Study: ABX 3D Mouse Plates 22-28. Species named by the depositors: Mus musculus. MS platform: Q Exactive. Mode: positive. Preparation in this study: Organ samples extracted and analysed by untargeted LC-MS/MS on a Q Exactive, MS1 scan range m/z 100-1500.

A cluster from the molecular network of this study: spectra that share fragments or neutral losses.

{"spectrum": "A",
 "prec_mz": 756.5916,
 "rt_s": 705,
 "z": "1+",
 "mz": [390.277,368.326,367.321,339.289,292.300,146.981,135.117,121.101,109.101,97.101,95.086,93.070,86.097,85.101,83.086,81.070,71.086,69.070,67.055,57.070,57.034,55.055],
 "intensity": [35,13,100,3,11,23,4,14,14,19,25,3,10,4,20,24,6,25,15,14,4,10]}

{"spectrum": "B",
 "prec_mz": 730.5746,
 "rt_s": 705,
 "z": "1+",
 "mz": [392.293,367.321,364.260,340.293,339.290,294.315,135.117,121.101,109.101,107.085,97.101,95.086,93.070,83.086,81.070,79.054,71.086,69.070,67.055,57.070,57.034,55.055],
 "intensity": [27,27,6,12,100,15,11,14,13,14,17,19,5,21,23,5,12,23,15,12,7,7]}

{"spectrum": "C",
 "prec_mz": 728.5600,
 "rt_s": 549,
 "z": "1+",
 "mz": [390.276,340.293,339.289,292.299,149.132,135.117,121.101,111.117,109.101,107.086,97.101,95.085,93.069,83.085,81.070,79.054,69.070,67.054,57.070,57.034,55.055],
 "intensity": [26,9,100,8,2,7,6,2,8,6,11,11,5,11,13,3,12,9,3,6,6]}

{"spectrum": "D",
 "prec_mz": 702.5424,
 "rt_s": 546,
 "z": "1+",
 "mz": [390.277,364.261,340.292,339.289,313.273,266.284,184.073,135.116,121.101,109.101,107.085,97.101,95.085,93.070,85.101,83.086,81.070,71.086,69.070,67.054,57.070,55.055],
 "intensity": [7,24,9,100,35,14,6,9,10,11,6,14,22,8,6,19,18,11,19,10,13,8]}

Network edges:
A vs C: delta m/z 28.032, +C2H4
B vs C: delta m/z 2.015, +H2
C vs D: delta m/z 26.018, +C2H2

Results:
A: Ion C43H83NO7P+, likely [M+H]+ of C43H82NO7P; structure open.
C: [M+H]+ of C41H78NO7P. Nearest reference: PE O-36:3; the fit is partial. Sum composition; the individual chains are not resolved.
B: Ion formula C41H81NO7P+; adduct and structure open.
D: Ion formula C39H77NO7P+; adduct and structure open.
